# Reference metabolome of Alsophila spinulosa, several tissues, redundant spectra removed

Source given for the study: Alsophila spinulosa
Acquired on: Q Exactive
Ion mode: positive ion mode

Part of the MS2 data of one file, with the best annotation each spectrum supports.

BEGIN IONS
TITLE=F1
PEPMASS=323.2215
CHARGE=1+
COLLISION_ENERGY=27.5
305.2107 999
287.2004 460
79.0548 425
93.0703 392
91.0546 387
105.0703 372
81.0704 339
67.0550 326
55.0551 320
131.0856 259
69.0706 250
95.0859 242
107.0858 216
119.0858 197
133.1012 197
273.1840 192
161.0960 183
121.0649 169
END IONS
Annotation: The ion is C19H31O4+.
Assigned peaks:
  55.0551 C4H7+
  67.0550 C5H7+
  69.0706 C5H9+
  79.0548 C6H7+
  81.0704 C6H9+
  91.0546 C7H7+
  93.0703 C7H9+
  95.0859 C7H11+
  105.0703 C8H9+
  107.0858 C8H11+
  119.0858 C9H11+
  121.0649 C8H9O+
  131.0856 C10H11+ (loss of C9H20O4)
  133.1012 C10H13+ (loss of C9H18O4)
  161.0960 C11H13O+ (loss of C8H18O3)
  287.2004 C19H27O2+ (loss of 2 H2O)
  305.2107 C19H29O3+ (loss of H2O)

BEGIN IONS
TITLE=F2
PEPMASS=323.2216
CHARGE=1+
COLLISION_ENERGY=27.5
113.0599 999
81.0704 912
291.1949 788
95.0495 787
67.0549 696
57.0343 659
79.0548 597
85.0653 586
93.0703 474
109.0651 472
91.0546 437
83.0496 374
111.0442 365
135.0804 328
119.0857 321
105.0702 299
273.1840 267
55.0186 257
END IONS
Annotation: The ion is C19H31O4+.
Assigned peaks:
  55.0186 C3H3O+
  57.0343 C3H5O+
  67.0549 C5H7+
  79.0548 C6H7+
  81.0704 C6H9+
  83.0496 C5H7O+
  85.0653 C5H9O+
  91.0546 C7H7+
  93.0703 C7H9+
  95.0495 C6H7O+
  105.0702 C8H9+
  109.0651 C7H9O+
  111.0442 C6H7O2+
  113.0599 C6H9O2+
  119.0857 C9H11+
  135.0804 C9H11O+ (loss of C10H20O3)
  291.1949 C18H27O3+ (loss of CH4O)

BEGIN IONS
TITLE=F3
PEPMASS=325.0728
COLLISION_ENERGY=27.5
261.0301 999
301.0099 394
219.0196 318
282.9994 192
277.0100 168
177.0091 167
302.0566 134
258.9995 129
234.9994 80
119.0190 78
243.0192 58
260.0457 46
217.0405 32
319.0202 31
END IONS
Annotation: No confident match or formula.

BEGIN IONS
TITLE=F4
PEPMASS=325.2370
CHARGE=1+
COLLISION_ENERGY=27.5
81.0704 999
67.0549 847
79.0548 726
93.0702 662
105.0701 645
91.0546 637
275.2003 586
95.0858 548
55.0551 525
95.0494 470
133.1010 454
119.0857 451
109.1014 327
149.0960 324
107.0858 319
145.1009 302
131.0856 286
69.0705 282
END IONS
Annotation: The ion is C19H33O4+.
Assigned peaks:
  55.0551 C4H7+
  67.0549 C5H7+
  69.0705 C5H9+
  79.0548 C6H7+
  81.0704 C6H9+
  91.0546 C7H7+
  93.0702 C7H9+
  95.0494 C6H7O+
  95.0858 C7H11+
  105.0701 C8H9+
  107.0858 C8H11+
  109.1014 C8H13+
  119.0857 C9H11+
  131.0856 C10H11+ (loss of C9H22O4)
  133.1010 C10H13+ (loss of C9H20O4)
  145.1009 C11H13+ (loss of C8H20O4)
  149.0960 C10H13O+ (loss of C9H20O3)
  275.2003 C18H27O2+ (loss of CH6O2)

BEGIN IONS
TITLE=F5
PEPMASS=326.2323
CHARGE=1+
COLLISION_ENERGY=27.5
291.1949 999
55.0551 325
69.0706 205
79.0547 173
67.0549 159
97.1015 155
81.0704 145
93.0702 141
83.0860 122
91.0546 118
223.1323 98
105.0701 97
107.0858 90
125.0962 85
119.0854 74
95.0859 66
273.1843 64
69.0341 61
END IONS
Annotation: Likely formula C18H28O4 ([M+NH4]+, ion C18H32NO4+).
Assigned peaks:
  55.0551 C4H7+
  67.0549 C5H7+
  69.0341 C4H5O+
  69.0706 C5H9+
  79.0547 C6H7+
  81.0704 C6H9+
  83.0860 C6H11+
  91.0546 C7H7+
  93.0702 C7H9+
  95.0859 C7H11+
  97.1015 C7H13+
  105.0701 C8H9+
  107.0858 C8H11+
  119.0854 C9H11+
  125.0962 C8H13O+
  223.1323 C13H19O3+ (loss of C5H13NO)
  273.1843 C18H25O2+ (loss of 2 H2O + NH3)
  291.1949 C18H27O3+ (loss of H2O + NH3)

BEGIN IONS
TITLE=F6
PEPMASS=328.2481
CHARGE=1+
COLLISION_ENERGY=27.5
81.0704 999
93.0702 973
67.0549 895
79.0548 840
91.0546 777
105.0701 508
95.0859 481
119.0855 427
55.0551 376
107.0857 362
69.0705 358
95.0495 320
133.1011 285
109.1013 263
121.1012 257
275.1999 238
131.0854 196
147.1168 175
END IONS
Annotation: Likely formula C18H30O4 ([M+NH4]+, ion C18H34NO4+).
Assigned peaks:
  55.0551 C4H7+
  67.0549 C5H7+
  69.0705 C5H9+
  79.0548 C6H7+
  81.0704 C6H9+
  91.0546 C7H7+
  93.0702 C7H9+
  95.0495 C6H7O+
  95.0859 C7H11+
  105.0701 C8H9+
  107.0857 C8H11+
  109.1013 C8H13+
  119.0855 C9H11+
  121.1012 C9H13+
  131.0854 C10H11+ (loss of C8H23NO4)
  133.1011 C10H13+ (loss of C8H21NO4)
  147.1168 C11H15+ (loss of C7H19NO4)
  275.1999 C18H27O2+ (loss of 2 H2O + NH3)

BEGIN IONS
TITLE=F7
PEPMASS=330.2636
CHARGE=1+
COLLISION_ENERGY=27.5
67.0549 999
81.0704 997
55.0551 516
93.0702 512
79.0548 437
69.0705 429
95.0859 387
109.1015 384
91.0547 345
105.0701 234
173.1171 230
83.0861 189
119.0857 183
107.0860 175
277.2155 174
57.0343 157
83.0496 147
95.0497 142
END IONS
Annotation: Likely formula C18H32O4 ([M+NH4]+, ion C18H36NO4+).
Assigned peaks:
  55.0551 C4H7+
  57.0343 C3H5O+
  67.0549 C5H7+
  69.0705 C5H9+
  79.0548 C6H7+
  81.0704 C6H9+
  83.0496 C5H7O+
  83.0861 C6H11+
  91.0547 C7H7+
  93.0702 C7H9+
  95.0497 C6H7O+
  95.0859 C7H11+
  105.0701 C8H9+
  107.0860 C8H11+
  109.1015 C8H13+
  119.0857 C9H11+
  173.1171 C9H17O3+ (loss of C9H19NO)
  277.2155 C18H29O2+ (loss of 2 H2O + NH3)

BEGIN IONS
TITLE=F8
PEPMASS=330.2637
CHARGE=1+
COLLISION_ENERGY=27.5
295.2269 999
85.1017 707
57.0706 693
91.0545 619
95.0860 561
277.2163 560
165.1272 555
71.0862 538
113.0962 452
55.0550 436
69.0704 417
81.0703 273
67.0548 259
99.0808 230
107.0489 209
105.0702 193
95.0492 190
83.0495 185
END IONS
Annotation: Likely formula C18H32O4 ([M+NH4]+, ion C18H36NO4+).
Assigned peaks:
  55.0550 C4H7+
  57.0706 C4H9+
  67.0548 C5H7+
  69.0704 C5H9+
  71.0862 C5H11+
  81.0703 C6H9+
  83.0495 C5H7O+
  85.1017 C6H13+
  91.0545 C7H7+
  95.0492 C6H7O+
  95.0860 C7H11+
  99.0808 C6H11O+
  105.0702 C8H9+
  107.0489 C7H7O+
  113.0962 C7H13O+
  165.1272 C11H17O+ (loss of C7H19NO3)
  277.2163 C18H29O2+ (loss of 2 H2O + NH3)
  295.2269 C18H31O3+ (loss of H2O + NH3)

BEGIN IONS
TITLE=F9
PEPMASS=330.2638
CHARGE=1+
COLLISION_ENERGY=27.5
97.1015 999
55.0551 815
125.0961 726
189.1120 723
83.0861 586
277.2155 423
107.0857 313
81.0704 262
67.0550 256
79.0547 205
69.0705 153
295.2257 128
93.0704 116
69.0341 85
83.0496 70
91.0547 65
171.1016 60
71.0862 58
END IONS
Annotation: Likely formula C18H32O4 ([M+NH4]+, ion C18H36NO4+). Likely class: Fatty Acyls.
Assigned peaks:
  55.0551 C4H7+
  67.0550 C5H7+
  69.0341 C4H5O+
  69.0705 C5H9+
  71.0862 C5H11+
  79.0547 C6H7+
  81.0704 C6H9+
  83.0496 C5H7O+
  83.0861 C6H11+
  91.0547 C7H7+
  93.0704 C7H9+
  97.1015 C7H13+
  107.0857 C8H11+
  125.0961 C8H13O+
  171.1016 C9H15O3+ (loss of C9H21NO)
  189.1120 C9H17O4+ (loss of C9H19N)
  277.2155 C18H29O2+ (loss of 2 H2O + NH3)

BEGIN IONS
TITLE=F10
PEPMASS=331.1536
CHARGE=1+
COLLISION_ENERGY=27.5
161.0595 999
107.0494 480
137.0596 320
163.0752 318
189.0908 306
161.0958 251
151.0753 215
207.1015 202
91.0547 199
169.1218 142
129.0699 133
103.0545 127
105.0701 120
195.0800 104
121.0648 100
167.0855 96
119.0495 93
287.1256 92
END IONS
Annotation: The ion is C19H23O5+.
Assigned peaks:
  91.0547 C7H7+
  103.0545 C8H7+
  105.0701 C8H9+
  107.0494 C7H7O+
  119.0495 C8H7O+
  121.0648 C8H9O+
  129.0699 C10H9+
  137.0596 C8H9O2+ (loss of C11H14O3)
  151.0753 C9H11O2+ (loss of C10H12O3)
  161.0595 C10H9O2+ (loss of C9H14O3)
  161.0958 C11H13O+ (loss of C8H10O4)
  163.0752 C10H11O2+ (loss of C9H12O3)
  167.0855 C13H11+ (loss of C6H12O5)
  169.1218 C10H17O2+ (loss of C9H6O3)
  189.0908 C12H13O2+ (loss of C7H10O3)
  195.0800 C14H11O+ (loss of C5H12O4)
  207.1015 C12H15O3+ (loss of C7H8O2)

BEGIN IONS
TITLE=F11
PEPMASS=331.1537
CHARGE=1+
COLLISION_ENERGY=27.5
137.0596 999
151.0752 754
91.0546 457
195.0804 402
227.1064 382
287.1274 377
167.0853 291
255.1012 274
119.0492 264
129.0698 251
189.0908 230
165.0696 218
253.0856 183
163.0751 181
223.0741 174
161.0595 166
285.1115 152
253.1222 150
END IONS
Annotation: Likely formula C19H22O5 ([M+H]+, ion C19H23O5+).
Assigned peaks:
  91.0546 C7H7+
  119.0492 C8H7O+
  129.0698 C10H9+
  137.0596 C8H9O2+ (loss of C11H14O3)
  151.0752 C9H11O2+ (loss of C10H12O3)
  161.0595 C10H9O2+ (loss of C9H14O3)
  163.0751 C10H11O2+ (loss of C9H12O3)
  165.0696 C13H9+ (loss of C6H14O5)
  167.0853 C13H11+ (loss of C6H12O5)
  189.0908 C12H13O2+ (loss of C7H10O3)
  195.0804 C14H11O+ (loss of C5H12O4)
  227.1064 C15H15O2+ (loss of C4H8O3)
  253.0856 C16H13O3+ (loss of C3H10O2)
  253.1222 C17H17O2+ (loss of C2H6O3)
  255.1012 C16H15O3+ (loss of C3H8O2)
  285.1115 C17H17O4+ (loss of C2H6O)
  287.1274 C17H19O4+ (loss of C2H4O)

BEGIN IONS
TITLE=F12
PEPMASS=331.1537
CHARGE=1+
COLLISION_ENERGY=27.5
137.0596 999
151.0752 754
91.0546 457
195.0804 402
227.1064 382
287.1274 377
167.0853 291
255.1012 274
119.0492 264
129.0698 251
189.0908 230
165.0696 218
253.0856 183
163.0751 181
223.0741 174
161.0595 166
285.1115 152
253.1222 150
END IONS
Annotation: Likely formula C19H22O5 ([M+H]+, ion C19H23O5+).
Assigned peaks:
  91.0546 C7H7+
  119.0492 C8H7O+
  129.0698 C10H9+
  137.0596 C8H9O2+ (loss of C11H14O3)
  151.0752 C9H11O2+ (loss of C10H12O3)
  161.0595 C10H9O2+ (loss of C9H14O3)
  163.0751 C10H11O2+ (loss of C9H12O3)
  165.0696 C13H9+ (loss of C6H14O5)
  167.0853 C13H11+ (loss of C6H12O5)
  189.0908 C12H13O2+ (loss of C7H10O3)
  195.0804 C14H11O+ (loss of C5H12O4)
  227.1064 C15H15O2+ (loss of C4H8O3)
  253.0856 C16H13O3+ (loss of C3H10O2)
  253.1222 C17H17O2+ (loss of C2H6O3)
  255.1012 C16H15O3+ (loss of C3H8O2)
  285.1115 C17H17O4+ (loss of C2H6O)
  287.1274 C17H19O4+ (loss of C2H4O)

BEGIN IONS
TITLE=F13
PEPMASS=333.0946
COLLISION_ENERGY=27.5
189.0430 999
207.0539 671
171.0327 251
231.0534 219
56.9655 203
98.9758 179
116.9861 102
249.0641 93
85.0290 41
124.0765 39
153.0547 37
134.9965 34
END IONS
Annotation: Not annotated.

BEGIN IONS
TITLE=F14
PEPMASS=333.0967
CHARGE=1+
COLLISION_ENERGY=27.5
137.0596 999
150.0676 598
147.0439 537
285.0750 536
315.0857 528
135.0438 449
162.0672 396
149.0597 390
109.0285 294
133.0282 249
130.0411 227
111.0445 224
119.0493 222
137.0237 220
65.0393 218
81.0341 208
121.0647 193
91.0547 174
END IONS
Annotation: Best formula C17H16O7 as [M+H]+; not identified further.
Assigned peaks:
  65.0393 C5H5+
  81.0341 C5H5O+
  91.0547 C7H7+
  109.0285 C6H5O2+
  111.0445 C6H7O2+
  119.0493 C8H7O+
  121.0647 C8H9O+
  130.0411 C9H6O+•
  133.0282 C8H5O2+
  135.0438 C8H7O2+ (loss of C9H10O5)
  137.0237 C7H5O3+ (loss of C10H12O4)
  137.0596 C8H9O2+ (loss of C9H8O5)
  147.0439 C9H7O2+ (loss of C8H10O5)
  149.0597 C9H9O2+ (loss of C8H8O5)
  150.0676 C9H10O2+•
  162.0672 C10H10O2+•
  315.0857 C17H15O6+ (loss of H2O)

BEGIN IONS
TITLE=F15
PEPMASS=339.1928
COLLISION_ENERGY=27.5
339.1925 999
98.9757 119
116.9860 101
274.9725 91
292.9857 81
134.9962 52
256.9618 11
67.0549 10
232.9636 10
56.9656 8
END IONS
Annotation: No annotation.

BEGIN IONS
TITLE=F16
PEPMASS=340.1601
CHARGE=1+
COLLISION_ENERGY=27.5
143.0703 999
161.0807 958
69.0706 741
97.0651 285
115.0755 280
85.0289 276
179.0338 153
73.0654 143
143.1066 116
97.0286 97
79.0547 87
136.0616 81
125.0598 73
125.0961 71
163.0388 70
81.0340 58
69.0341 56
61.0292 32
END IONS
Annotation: Likely formula C13H22O9 ([M+NH4]+, ion C13H26NO9+).
Assigned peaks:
  69.0341 C4H5O+
  69.0706 C5H9+
  73.0654 C4H9O+
  79.0547 C6H7+
  81.0340 C5H5O+
  85.0289 C4H5O2+
  97.0286 C5H5O2+
  97.0651 C6H9O+
  115.0755 C6H11O2+
  125.0598 C7H9O2+
  125.0961 C8H13O+
  143.0703 C7H11O3+ (loss of C6H15NO6)
  143.1066 C8H15O2+ (loss of C5H11NO7)
  161.0807 C7H13O4+ (loss of C6H13NO5)
  163.0388 C9H7O3+ (loss of C4H19NO6)
  179.0338 C9H7O4+ (loss of C4H19NO5)
Structure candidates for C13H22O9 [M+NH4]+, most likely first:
  O=C(O)CCCCCC(=O)OC1OC(CO)C(O)C(O)C1O (in silico): 0.18
  other: 0.82

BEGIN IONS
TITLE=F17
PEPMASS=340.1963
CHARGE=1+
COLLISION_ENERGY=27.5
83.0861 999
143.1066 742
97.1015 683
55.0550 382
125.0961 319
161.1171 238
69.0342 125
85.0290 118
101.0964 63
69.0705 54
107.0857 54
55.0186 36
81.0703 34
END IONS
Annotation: Likely formula C14H26O8 ([M+NH4]+, ion C14H30NO8+). Likely class: Fatty Acyls.
Assigned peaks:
  55.0550 C4H7+
  69.0342 C4H5O+
  69.0705 C5H9+
  83.0861 C6H11+
  85.0290 C4H5O2+
  97.1015 C7H13+
  101.0964 C6H13O+
  107.0857 C8H11+
  125.0961 C8H13O+
  143.1066 C8H15O2+ (loss of C6H15NO6)
  161.1171 C8H17O3+ (loss of C6H13NO5)

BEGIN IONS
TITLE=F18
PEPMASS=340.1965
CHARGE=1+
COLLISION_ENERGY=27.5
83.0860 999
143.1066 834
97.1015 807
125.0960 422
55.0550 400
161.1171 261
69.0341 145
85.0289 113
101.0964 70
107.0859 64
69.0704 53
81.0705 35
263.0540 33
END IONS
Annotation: Likely formula C14H26O8 ([M+NH4]+, ion C14H30NO8+).
Assigned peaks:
  55.0550 C4H7+
  69.0341 C4H5O+
  69.0704 C5H9+
  83.0860 C6H11+
  85.0289 C4H5O2+
  97.1015 C7H13+
  101.0964 C6H13O+
  107.0859 C8H11+
  125.0960 C8H13O+
  143.1066 C8H15O2+ (loss of C6H15NO6)
  161.1171 C8H17O3+ (loss of C6H13NO5)

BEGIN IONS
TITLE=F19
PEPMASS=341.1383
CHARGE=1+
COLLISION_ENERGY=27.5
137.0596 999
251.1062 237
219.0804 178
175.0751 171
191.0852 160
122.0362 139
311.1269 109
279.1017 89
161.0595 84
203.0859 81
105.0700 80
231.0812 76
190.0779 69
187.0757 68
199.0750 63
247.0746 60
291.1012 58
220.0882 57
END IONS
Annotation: The ion is C20H21O5+.
Assigned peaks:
  105.0700 C8H9+
  122.0362 C7H6O2+•
  137.0596 C8H9O2+
  161.0595 C10H9O2+ (loss of C10H12O3)
  175.0751 C11H11O2+ (loss of C9H10O3)
  187.0757 C12H11O2+ (loss of C8H10O3)
  191.0852 C15H11+ (loss of C5H10O5)
  199.0750 C13H11O2+ (loss of C7H10O3)
  203.0859 C16H11+ (loss of C4H10O5)
  219.0804 C16H11O+ (loss of C4H10O4)
  231.0812 C17H11O+ (loss of C3H10O4)
  247.0746 C17H11O2+ (loss of C3H10O3)
  251.1062 C17H15O2+ (loss of C3H6O3)
  279.1017 C18H15O3+ (loss of C2H6O2)
  291.1012 C19H15O3+ (loss of CH6O2)

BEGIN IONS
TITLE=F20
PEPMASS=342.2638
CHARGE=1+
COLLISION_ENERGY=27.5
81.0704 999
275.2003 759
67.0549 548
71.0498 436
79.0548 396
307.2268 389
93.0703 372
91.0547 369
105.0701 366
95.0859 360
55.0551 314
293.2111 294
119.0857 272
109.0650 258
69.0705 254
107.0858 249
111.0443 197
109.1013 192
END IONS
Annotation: Likely formula C19H32O4 ([M+NH4]+, ion C19H36NO4+).
Assigned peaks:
  55.0551 C4H7+
  67.0549 C5H7+
  69.0705 C5H9+
  71.0498 C4H7O+
  79.0548 C6H7+
  81.0704 C6H9+
  91.0547 C7H7+
  93.0703 C7H9+
  95.0859 C7H11+
  105.0701 C8H9+
  107.0858 C8H11+
  109.0650 C7H9O+
  109.1013 C8H13+
  111.0443 C6H7O2+
  119.0857 C9H11+
  275.2003 C18H27O2+ (loss of CH9NO2)
  293.2111 C18H29O3+ (loss of CH7NO)
  307.2268 C19H31O3+ (loss of H2O + NH3)

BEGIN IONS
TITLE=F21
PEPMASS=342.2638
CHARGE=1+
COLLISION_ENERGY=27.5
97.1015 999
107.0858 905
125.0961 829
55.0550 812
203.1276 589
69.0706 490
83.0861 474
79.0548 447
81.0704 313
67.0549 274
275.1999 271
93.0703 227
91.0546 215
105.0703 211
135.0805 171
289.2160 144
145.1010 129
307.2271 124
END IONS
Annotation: Likely formula C19H32O4 ([M+NH4]+, ion C19H36NO4+).
Assigned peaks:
  55.0550 C4H7+
  67.0549 C5H7+
  69.0706 C5H9+
  79.0548 C6H7+
  81.0704 C6H9+
  83.0861 C6H11+
  91.0546 C7H7+
  93.0703 C7H9+
  97.1015 C7H13+
  105.0703 C8H9+
  107.0858 C8H11+
  125.0961 C8H13O+
  135.0805 C9H11O+
  145.1010 C11H13+ (loss of C8H23NO4)
  203.1276 C10H19O4+ (loss of C9H17N)
  275.1999 C18H27O2+ (loss of CH9NO2)
  289.2160 C19H29O2+ (loss of 2 H2O + NH3)
  307.2271 C19H31O3+ (loss of H2O + NH3)

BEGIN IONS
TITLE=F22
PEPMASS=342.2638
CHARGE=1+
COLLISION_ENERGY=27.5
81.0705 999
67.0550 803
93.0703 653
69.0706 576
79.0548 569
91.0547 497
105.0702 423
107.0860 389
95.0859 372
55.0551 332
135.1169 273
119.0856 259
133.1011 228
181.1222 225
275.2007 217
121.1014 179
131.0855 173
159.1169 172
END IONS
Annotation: Likely formula C19H32O4 ([M+NH4]+, ion C19H36NO4+).
Assigned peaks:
  55.0551 C4H7+
  67.0550 C5H7+
  69.0706 C5H9+
  79.0548 C6H7+
  81.0705 C6H9+
  91.0547 C7H7+
  93.0703 C7H9+
  95.0859 C7H11+
  105.0702 C8H9+
  107.0860 C8H11+
  119.0856 C9H11+
  121.1014 C9H13+
  131.0855 C10H11+
  133.1011 C10H13+
  135.1169 C10H15+
  159.1169 C12H15+ (loss of C7H21NO4)
  181.1222 C11H17O2+ (loss of C8H19NO2)
  275.2007 C18H27O2+ (loss of CH9NO2)

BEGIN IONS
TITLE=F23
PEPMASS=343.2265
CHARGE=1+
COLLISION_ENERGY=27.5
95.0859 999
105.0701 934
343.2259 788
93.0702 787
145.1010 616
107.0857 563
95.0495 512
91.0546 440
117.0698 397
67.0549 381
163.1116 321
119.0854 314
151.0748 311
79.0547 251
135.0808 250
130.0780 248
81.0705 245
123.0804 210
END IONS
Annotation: The ion is C22H31O3+.
Assigned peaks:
  67.0549 C5H7+
  79.0547 C6H7+
  81.0705 C6H9+
  91.0546 C7H7+
  93.0702 C7H9+
  95.0495 C6H7O+
  95.0859 C7H11+
  105.0701 C8H9+
  107.0857 C8H11+
  117.0698 C9H9+
  119.0854 C9H11+
  123.0804 C8H11O+
  130.0780 C10H10+•
  135.0808 C9H11O+
  145.1010 C11H13+ (loss of C11H18O3)
  151.0748 C9H11O2+ (loss of C13H20O)
  163.1116 C11H15O+ (loss of C11H16O2)
  343.2259 precursor

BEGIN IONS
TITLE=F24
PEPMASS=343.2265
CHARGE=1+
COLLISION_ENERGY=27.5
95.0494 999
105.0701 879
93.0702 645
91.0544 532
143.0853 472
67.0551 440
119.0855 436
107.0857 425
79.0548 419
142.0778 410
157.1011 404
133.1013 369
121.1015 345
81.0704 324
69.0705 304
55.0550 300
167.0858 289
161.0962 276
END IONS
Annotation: The ion is C22H31O3+.
Assigned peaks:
  55.0550 C4H7+
  67.0551 C5H7+
  69.0705 C5H9+
  79.0548 C6H7+
  81.0704 C6H9+
  91.0544 C7H7+
  93.0702 C7H9+
  95.0494 C6H7O+
  105.0701 C8H9+
  107.0857 C8H11+
  119.0855 C9H11+
  121.1015 C9H13+
  133.1013 C10H13+
  142.0778 C11H10+•
  143.0853 C11H11+
  157.1011 C12H13+ (loss of C10H18O3)
  161.0962 C11H13O+ (loss of C11H18O2)
  167.0858 C13H11+ (loss of C9H20O3)

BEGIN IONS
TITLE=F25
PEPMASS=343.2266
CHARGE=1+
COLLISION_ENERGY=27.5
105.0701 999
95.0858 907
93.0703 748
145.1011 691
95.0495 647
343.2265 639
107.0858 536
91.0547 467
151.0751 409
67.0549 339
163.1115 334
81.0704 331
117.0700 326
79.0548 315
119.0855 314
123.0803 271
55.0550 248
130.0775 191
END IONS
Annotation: The ion is C22H31O3+.
Assigned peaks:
  55.0550 C4H7+
  67.0549 C5H7+
  79.0548 C6H7+
  81.0704 C6H9+
  91.0547 C7H7+
  93.0703 C7H9+
  95.0495 C6H7O+
  95.0858 C7H11+
  105.0701 C8H9+
  107.0858 C8H11+
  117.0700 C9H9+
  119.0855 C9H11+
  123.0803 C8H11O+
  130.0775 C10H10+•
  145.1011 C11H13+ (loss of C11H18O3)
  151.0751 C9H11O2+ (loss of C13H20O)
  163.1115 C11H15O+ (loss of C11H16O2)
  343.2265 precursor

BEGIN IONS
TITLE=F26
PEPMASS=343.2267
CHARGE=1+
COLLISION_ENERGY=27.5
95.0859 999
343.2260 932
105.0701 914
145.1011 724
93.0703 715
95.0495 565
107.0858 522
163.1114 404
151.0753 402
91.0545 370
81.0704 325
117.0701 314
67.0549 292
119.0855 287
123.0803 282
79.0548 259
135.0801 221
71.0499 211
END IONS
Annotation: The ion is C22H31O3+.
Assigned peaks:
  67.0549 C5H7+
  71.0499 C4H7O+
  79.0548 C6H7+
  81.0704 C6H9+
  91.0545 C7H7+
  93.0703 C7H9+
  95.0495 C6H7O+
  95.0859 C7H11+
  105.0701 C8H9+
  107.0858 C8H11+
  117.0701 C9H9+
  119.0855 C9H11+
  123.0803 C8H11O+
  135.0801 C9H11O+
  145.1011 C11H13+ (loss of C11H18O3)
  151.0753 C9H11O2+ (loss of C13H20O)
  163.1114 C11H15O+ (loss of C11H16O2)
  343.2260 precursor

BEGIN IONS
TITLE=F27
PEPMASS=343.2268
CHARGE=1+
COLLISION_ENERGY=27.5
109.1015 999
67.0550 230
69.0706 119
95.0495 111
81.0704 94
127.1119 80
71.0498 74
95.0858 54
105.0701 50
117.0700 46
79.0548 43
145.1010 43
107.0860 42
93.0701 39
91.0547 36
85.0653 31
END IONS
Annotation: The ion is C22H31O3+.
Assigned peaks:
  67.0550 C5H7+
  69.0706 C5H9+
  71.0498 C4H7O+
  79.0548 C6H7+
  81.0704 C6H9+
  95.0495 C6H7O+
  95.0858 C7H11+
  105.0701 C8H9+
  107.0860 C8H11+
  109.1015 C8H13+
  117.0700 C9H9+
  127.1119 C8H15O+
  145.1010 C11H13+ (loss of C11H18O3)

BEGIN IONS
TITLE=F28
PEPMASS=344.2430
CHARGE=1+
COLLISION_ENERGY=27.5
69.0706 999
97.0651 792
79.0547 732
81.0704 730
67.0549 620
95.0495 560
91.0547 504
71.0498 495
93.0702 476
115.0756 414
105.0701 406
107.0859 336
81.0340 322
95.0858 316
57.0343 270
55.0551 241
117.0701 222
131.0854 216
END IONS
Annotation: Likely formula C18H30O5 ([M+NH4]+, ion C18H34NO5+).
Assigned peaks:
  55.0551 C4H7+
  57.0343 C3H5O+
  67.0549 C5H7+
  69.0706 C5H9+
  71.0498 C4H7O+
  79.0547 C6H7+
  81.0340 C5H5O+
  81.0704 C6H9+
  91.0547 C7H7+
  93.0702 C7H9+
  95.0495 C6H7O+
  95.0858 C7H11+
  97.0651 C6H9O+
  105.0701 C8H9+
  107.0859 C8H11+
  115.0756 C6H11O2+
  117.0701 C9H9+
  131.0854 C10H11+

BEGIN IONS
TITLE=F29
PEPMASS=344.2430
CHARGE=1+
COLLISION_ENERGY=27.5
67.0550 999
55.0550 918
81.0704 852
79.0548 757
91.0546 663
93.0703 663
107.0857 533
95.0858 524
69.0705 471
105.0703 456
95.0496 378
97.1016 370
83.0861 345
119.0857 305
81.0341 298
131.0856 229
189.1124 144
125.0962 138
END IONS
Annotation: Likely formula C18H30O5 ([M+NH4]+, ion C18H34NO5+).
Assigned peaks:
  55.0550 C4H7+
  67.0550 C5H7+
  69.0705 C5H9+
  79.0548 C6H7+
  81.0341 C5H5O+
  81.0704 C6H9+
  83.0861 C6H11+
  91.0546 C7H7+
  93.0703 C7H9+
  95.0496 C6H7O+
  95.0858 C7H11+
  97.1016 C7H13+
  105.0703 C8H9+
  107.0857 C8H11+
  119.0857 C9H11+
  125.0962 C8H13O+
  131.0856 C10H11+
  189.1124 C9H17O4+ (loss of C9H17NO)
